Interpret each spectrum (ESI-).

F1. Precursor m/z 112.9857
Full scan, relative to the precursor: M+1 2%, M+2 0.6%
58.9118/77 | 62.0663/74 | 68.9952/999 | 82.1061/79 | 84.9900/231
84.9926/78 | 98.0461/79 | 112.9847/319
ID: C2F3O2-; most likely C2HF3O2 as [M-H]-. No structure assigned. (p = 0.99). Observed at 6.0 min. Collision energy 35.
Peak assignments: 68.9952 = CF3-; 84.9900 = CF3O-; 112.9847 = precursor
Structure candidates for C2HF3O2 [M-H]-, most likely first: Trifluoroacetic acid, O=C(O)C(F)(F)F (46%); 2,2-difluoro-2-hydroxyacetyl fluoride, O=C(F)C(O)(F)F (26%); difluoromethyl carbonofluoridate, O=C(F)OC(F)F (3%); other (25%)

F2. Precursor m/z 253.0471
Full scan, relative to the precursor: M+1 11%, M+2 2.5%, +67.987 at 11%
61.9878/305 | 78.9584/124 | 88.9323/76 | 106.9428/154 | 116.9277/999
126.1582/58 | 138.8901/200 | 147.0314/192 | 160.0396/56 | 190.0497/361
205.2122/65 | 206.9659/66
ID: No confident match or formula. Observed at 6.4 min. Collision energy 35.

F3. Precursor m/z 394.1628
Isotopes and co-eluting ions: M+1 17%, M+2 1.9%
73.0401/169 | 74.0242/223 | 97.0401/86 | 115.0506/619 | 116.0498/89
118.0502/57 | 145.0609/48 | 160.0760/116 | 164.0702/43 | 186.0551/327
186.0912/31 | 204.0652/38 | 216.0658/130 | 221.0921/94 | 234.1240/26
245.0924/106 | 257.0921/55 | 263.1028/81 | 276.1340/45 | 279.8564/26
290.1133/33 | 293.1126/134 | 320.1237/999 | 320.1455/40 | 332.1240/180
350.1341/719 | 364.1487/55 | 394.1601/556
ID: Composition C18H24N3O7-; not identified further. (p = 1.00). Observed at 7.3 min. Collision energy 35.
Peak assignments: 73.0401 = C2H5N2O-; 74.0242 = C2H4NO2-; 97.0401 = C4H5N2O-; 115.0506 = C4H7N2O2-; 116.0498 = C8H6N-; 118.0502 = C4H8NO3-; 145.0609 = C5H9N2O3-; 160.0760 = C10H10NO-; 164.0702 = C9H10NO2-; 186.0551 = C11H8NO2-; 216.0658 = C12H10NO3-; 221.0921 = C11H13N2O3-; 245.0924 = C13H13N2O3-; 257.0921 = C14H13N2O3-; 263.1028 = C13H15N2O4-; 276.1340 = C14H18N3O3-; 293.1126 = C14H17N2O5-; 320.1237 = C15H18N3O5-; 332.1240 = C16H18N3O5-; 350.1341 = C16H20N3O6-; 364.1487 = C17H22N3O6-; 394.1601 = precursor

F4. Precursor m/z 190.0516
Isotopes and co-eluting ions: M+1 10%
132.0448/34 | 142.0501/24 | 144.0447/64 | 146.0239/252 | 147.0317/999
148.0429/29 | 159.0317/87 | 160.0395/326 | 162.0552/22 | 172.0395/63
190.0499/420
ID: Composition C10H8NO3-; not identified further. (p = 1.00). Observed at 6.0 min. Collision energy 35.
Peak assignments: 144.0447 = C9H6NO-; 147.0317 = C8H5NO2-•; 160.0395 = C9H6NO2-; 172.0395 = C10H6NO2-; 190.0499 = precursor

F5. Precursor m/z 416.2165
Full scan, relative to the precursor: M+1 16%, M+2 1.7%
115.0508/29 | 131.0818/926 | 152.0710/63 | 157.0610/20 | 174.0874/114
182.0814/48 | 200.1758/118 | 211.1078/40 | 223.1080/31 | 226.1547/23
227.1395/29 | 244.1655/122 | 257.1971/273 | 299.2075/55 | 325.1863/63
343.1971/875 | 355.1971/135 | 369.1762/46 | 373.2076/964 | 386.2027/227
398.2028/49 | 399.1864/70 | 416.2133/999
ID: C17H30N5O7-; most likely C17H31N5O7 as [M-H]-. No structure assigned. Class: Polypeptides. (p = 0.98). Observed at 6.1 min. Collision energy 35.
Peak assignments: 131.0818 = C5H11N2O2-; 152.0710 = C8H10NO2-; 174.0874 = C6H12N3O3-; 182.0814 = C9H12NO3-; 200.1758 = C10H22N3O-; 211.1078 = C10H15N2O3-; 244.1655 = C11H22N3O3-; 257.1971 = C12H25N4O2-; 299.2075 = C14H27N4O3-; 325.1863 = C15H25N4O4-; 343.1971 = C15H27N4O5-; 355.1971 = C16H27N4O5-; 369.1762 = C16H25N4O6-; 373.2076 = C16H29N4O6-; 386.2027 = C16H28N5O6-; 398.2028 = C17H28N5O6-; 399.1864 = C17H27N4O7-; 416.2133 = precursor

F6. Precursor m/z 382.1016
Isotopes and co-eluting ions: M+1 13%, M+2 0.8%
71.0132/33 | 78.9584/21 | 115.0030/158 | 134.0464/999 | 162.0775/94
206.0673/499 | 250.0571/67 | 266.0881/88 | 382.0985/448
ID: [M-H]- of S-N6-succinyladenosine (C14H17N5O8); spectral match. O=C(O)CC(Nc1ncnc2c1ncn2C1OC(CO)C(O)C1O)C(=O)O. Observed at 5.6 min. Collision energy 35.
Peak assignments: 71.0132 = C3H3O2-; 115.0030 = C4H3O4-; 134.0464 = C5H4N5- deprotonated adenine; 162.0775 = C7H8N5-; 206.0673 = C8H8N5O2-; 250.0571 = C9H8N5O4-; 266.0881 = C10H12N5O4-; 382.0985 = precursor

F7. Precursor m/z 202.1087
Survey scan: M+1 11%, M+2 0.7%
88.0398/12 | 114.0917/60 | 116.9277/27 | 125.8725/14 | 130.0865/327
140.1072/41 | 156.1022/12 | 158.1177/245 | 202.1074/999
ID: Composition C9H16NO4-; not identified further. Class: Carboxylic acids and derivatives. (p = 1.00). Observed at 7.9 min. Collision energy 35.
Peak assignments: 114.0917 = C6H12NO-; 130.0865 = C6H12NO2-; 140.1072 = C8H14NO-; 158.1177 = C8H16NO2-; 202.1074 = precursor

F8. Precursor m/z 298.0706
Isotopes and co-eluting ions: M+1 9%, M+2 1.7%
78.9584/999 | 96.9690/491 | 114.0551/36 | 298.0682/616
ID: C9H17NO8P-; most likely C9H18NO8P as [M-H]-. No structure assigned. (p = 0.99). Observed at 6.1 min. Collision energy 35.
Peak assignments: 78.9584 = O3P-; 96.9690 = H2O4P-; 298.0682 = precursor
Structure candidates for C9H18NO8P [M-H]-, most likely first: O=C(O)C1CCCN1CC(O)C(O)COP(=O)(O)O (27%); Phosphopantothenic acid, CC(C)(COP(=O)(O)O)C(O)C(=O)NCCC(=O)O (20%); other (53%)

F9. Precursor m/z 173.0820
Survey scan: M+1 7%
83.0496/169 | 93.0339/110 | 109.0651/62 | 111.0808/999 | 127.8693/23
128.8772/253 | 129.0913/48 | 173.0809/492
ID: Neutral formula C8H14O4 ([M-H]-); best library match Suberic acid, SMILES O=C(O)CCCCCCC(=O)O. Observed at 7.9 min. Collision energy 35.
Peak assignments: 83.0496 = C5H7O-; 109.0651 = C7H9O-; 111.0808 = C7H11O-; 129.0913 = C7H13O2-; 173.0809 = precursor

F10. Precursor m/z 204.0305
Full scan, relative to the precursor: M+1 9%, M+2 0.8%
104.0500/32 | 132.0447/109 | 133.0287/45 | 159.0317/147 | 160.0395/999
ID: C10H6NO4-; most likely C10H7NO4 as [M-H]-. No structure assigned. (p = 0.99). Observed at 6.0 min. Collision energy 35.
Peak assignments: 132.0447 = C8H6NO-; 133.0287 = C8H5O2-; 159.0317 = C9H5NO2-•; 160.0395 = C9H6NO2-

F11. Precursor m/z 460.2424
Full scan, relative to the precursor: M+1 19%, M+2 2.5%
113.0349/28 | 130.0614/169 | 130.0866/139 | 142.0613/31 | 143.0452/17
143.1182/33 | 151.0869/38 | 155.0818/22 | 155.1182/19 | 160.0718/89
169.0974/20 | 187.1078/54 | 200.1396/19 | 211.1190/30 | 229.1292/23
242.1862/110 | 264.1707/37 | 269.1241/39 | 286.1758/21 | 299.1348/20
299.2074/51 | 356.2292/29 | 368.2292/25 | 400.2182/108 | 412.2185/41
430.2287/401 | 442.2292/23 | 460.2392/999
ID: Composition C19H34N5O8-; not identified further. (p = 0.99). Observed at 7.3 min. Collision energy 35.
Peak assignments: 113.0349 = C4H5N2O2-; 130.0614 = C4H8N3O2-; 130.0866 = C6H12NO2-; 142.0613 = C5H8N3O2-; 143.0452 = C5H7N2O3-; 143.1182 = C7H15N2O-; 151.0869 = C8H11N2O-; 155.0818 = C7H11N2O2-; 155.1182 = C8H15N2O-; 160.0718 = C5H10N3O3-; 169.0974 = C8H13N2O2-; 187.1078 = C8H15N2O3-; 200.1396 = C9H18N3O2-; 211.1190 = C9H15N4O2-; 229.1292 = C9H17N4O3-; 242.1862 = C12H24N3O2-; 264.1707 = C14H22N3O2-; 269.1241 = C11H17N4O4-; 286.1758 = C13H24N3O4-; 299.1348 = C12H19N4O5-; 299.2074 = C14H27N4O3-; 368.2292 = C17H30N5O4-; 400.2182 = C17H30N5O6-; 412.2185 = C18H30N5O6-; 430.2287 = C18H32N5O7-; 442.2292 = C19H32N5O7-; 460.2392 = precursor

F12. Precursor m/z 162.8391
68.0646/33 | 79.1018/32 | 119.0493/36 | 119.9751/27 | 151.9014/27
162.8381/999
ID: Unknown. Observed at 7.6 min. Collision energy 35.

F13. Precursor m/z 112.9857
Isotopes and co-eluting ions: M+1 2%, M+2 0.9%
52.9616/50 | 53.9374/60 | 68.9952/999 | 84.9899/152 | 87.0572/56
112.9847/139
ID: C2F3O2-; most likely C2HF3O2 as [M-H]-. No structure assigned. (p = 0.99). Observed at 5.6 min. Collision energy 35.
Peak assignments: 68.9952 = CF3-; 84.9899 = CF3O-; 112.9847 = precursor
Structure candidates for C2HF3O2 [M-H]-, most likely first: Trifluoroacetic acid, O=C(O)C(F)(F)F (41%); 2,2-difluoro-2-hydroxyacetyl fluoride, O=C(F)C(O)(F)F (20%); other (39%)

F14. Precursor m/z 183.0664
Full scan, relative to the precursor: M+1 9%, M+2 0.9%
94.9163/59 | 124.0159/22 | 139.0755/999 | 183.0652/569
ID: C9H11O4-; most likely C9H12O4 as [M-H]-. No structure assigned. (p = 0.98). Observed at 7.9 min. Collision energy 35.
Peak assignments: 139.0755 = C8H11O2-; 183.0652 = precursor
Structure candidates for C9H12O4 [M-H]-, most likely first: bicyclo[2.2.1]heptane-2,3-dicarboxylic acid, O=C(O)C1C2CCC(C2)C1C(=O)O (21%); 1-methylcyclohex-4-ene-1,2-dicarboxylic acid, CC1(C(=O)O)CC=CCC1C(=O)O (3%); other (76%)

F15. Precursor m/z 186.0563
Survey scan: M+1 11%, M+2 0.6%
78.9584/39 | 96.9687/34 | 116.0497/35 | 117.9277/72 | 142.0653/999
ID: C11H8NO2-; most likely C11H9NO2 as [M-H]-. No structure assigned. (p = 0.98). Observed at 5.6 min. Collision energy 35.
Peak assignments: 142.0653 = C10H8N-
Structure candidates for C11H9NO2 [M-H]-, most likely first: Indoleacrylic acid, O=C(O)C=Cc1c[nH]c2ccccc12 (16%); other (84%)

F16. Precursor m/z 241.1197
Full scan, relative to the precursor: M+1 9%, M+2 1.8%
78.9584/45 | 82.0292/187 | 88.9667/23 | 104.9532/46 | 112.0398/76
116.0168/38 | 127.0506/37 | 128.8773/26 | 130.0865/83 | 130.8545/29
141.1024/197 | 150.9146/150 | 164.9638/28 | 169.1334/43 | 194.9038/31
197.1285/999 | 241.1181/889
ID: C11H17N2O4-; most likely C11H18N2O4 as [M-H]-. No structure assigned. Class: Carboxylic acids and derivatives. (p = 0.97). Observed at 7.3 min. Collision energy 35.
Peak assignments: 82.0292 = C4H4NO-; 112.0398 = C5H6NO2-; 130.0865 = C6H12NO2-; 141.1024 = C7H13N2O-; 169.1334 = C9H17N2O-; 197.1285 = C10H17N2O2-; 241.1181 = precursor
Structure candidates for C11H18N2O4 [M-H]-, most likely first: Pyroglutamylleucine, CC(C)CC(NC(=O)C1CCC(=O)N1)C(=O)O (41%); PyroglutamylIsoleucine, CCC(C)C(NC(=O)C1CCC(=O)N1)C(=O)O (28%); 2-[(5-oxopyrrolidine-2-carbonyl)amino]hexanoic acid, CCCCC(NC(=O)C1CCC(=O)N1)C(=O)O (5%); other (26%)

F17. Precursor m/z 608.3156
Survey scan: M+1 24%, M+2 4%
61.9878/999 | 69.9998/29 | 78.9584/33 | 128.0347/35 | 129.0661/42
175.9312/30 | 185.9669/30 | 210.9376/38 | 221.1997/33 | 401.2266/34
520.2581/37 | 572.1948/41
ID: Unassigned. Observed at 8.0 min. Collision energy 35.

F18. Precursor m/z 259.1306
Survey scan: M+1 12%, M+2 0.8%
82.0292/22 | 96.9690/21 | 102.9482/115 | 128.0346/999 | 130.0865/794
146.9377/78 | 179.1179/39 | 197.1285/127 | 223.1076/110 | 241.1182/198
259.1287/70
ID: Composition C11H19N2O5-; not identified further. (p = 1.00). Observed at 6.1 min. Collision energy 35.
Peak assignments: 128.0346 = C5H6NO3-; 130.0865 = C6H12NO2-; 197.1285 = C10H17N2O2-; 223.1076 = C11H15N2O3-; 241.1182 = C11H17N2O4-; 259.1287 = precursor

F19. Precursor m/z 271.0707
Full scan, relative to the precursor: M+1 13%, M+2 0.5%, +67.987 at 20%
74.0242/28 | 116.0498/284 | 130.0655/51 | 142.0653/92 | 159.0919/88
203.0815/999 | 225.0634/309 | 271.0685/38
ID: Composition C12H12N2NaO4-; not identified further. This ion alone may not settle the call. (p = 0.98). Observed at 5.4 min. Collision energy 35.
Peak assignments: 116.0498 = C8H6N-; 130.0655 = C9H8N-; 142.0653 = C10H8N-; 159.0919 = C10H11N2-; 203.0815 = C11H11N2O2-; 225.0634 = C11H10N2NaO2-; 271.0685 = precursor

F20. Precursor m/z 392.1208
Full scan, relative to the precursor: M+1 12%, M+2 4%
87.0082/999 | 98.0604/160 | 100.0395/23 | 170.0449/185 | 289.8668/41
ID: C15H22NO11-; most likely C15H23NO11 as [M-H]-. No structure assigned. (p = 0.91). Observed at 6.3 min. Collision energy 35.
Peak assignments: 87.0082 = C3H3O3-; 98.0604 = C5H8NO-; 170.0449 = C7H8NO4-
Structure candidates for C15H23NO11 [M-H]-, most likely first: CC(=O)NC1C(O)CC(O)(C(=O)O)OC1C(O)C(COC(C)=O)OC(C)=O (18%); CC(=O)NC1C(O)CC(O)(C(=O)O)OC1C(OC(C)=O)C(O)COC(C)=O (12%); CC(=O)NC(C(O)CC(=O)C(=O)O)C(O)C(OC(C)=O)C(O)COC(C)=O (3%); other (67%)

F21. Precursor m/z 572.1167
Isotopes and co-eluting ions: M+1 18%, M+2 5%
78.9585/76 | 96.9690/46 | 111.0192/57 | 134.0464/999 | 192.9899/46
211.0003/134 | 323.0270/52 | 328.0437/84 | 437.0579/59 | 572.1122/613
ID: C19H23N7O12P-; most likely C19H24N7O12P as [M-H]-. No structure assigned. (p = 0.99). Observed at 5.3 min. Collision energy 35.
Peak assignments: 78.9585 = O3P-; 96.9690 = H2O4P-; 111.0192 = C4H3N2O2-; 134.0464 = C5H4N5-; 192.9899 = C5H6O6P-; 211.0003 = C5H8O7P-; 572.1122 = precursor
Structure candidates for C19H24N7O12P [M-H]-, most likely first: Nc1ncnc2c1ncn2C1OC(CO)C(OP(=O)(O)OCC2OC(n3ccc(=O)[nH]c3=O)C(O)C2O)C1O (48%); Uridylyladenosine, Nc1ncnc2c1ncn2C1OC(COP(=O)(O)OC2C(CO)OC(n3ccc(=O)[nH]c3=O)C2O)C(O)C1O (15%); Nc1ncnc2c1ncn2C1OC(CO)C(O)C1OP(=O)(O)OCC1OC(n2ccc(=O)[nH]c2=O)C(O)C1O (7%); Nc1ncnc2c1ncn2C1OC(COP(=O)(O)OC2C(O)C(CO)OC2n2ccc(O)nc2=O)C(O)C1O (5%); other (25%)

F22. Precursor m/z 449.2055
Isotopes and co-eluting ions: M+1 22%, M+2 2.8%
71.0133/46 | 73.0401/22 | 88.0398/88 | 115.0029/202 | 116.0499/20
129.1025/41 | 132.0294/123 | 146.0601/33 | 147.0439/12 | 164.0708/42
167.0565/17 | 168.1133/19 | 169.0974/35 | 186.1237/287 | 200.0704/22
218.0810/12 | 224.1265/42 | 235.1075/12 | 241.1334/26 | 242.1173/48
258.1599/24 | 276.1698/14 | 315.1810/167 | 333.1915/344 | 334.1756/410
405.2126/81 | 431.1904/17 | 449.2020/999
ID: C21H29N4O7-; most likely C21H30N4O7 as [M-H]-. No structure assigned. Class: Polypeptides. (p = 1.00). Observed at 7.9 min. Collision energy 35.
Peak assignments: 71.0133 = C3H3O2-; 73.0401 = C2H5N2O-; 88.0398 = C3H6NO2-; 115.0029 = C4H3O4-; 116.0499 = C8H6N-; 129.1025 = C6H13N2O-; 132.0294 = C4H6NO4-; 146.0601 = C9H8NO-; 164.0708 = C9H10NO2-; 167.0565 = C6H7N4O2-; 168.1133 = C8H14N3O-; 169.0974 = C8H13N2O2-; 186.1237 = C8H16N3O2-; 200.0704 = C12H10NO2-; 224.1265 = C10H16N4O2-•; 241.1334 = C15H17N2O-; 242.1173 = C15H16NO2-; 258.1599 = C15H20N3O-; 315.1810 = C17H23N4O2-; 333.1915 = C17H25N4O3-; 334.1756 = C17H24N3O4-; 405.2126 = C20H29N4O5-; 431.1904 = C21H27N4O6-; 449.2020 = precursor

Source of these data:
Sample origin: Homo sapiens
Acquired on: Thermo Fusion Tribrid Orbitrap
Treatment: none (non-IBD control)
Material: colon biopsy
Clinical group: non-IBD control
Sample: sample source: Biopsy; factor: Control; chromatography: Reversed phase; ACQUITY UPLC CSH C18 (100 x 1 mm, 1.7 um)
Dataset: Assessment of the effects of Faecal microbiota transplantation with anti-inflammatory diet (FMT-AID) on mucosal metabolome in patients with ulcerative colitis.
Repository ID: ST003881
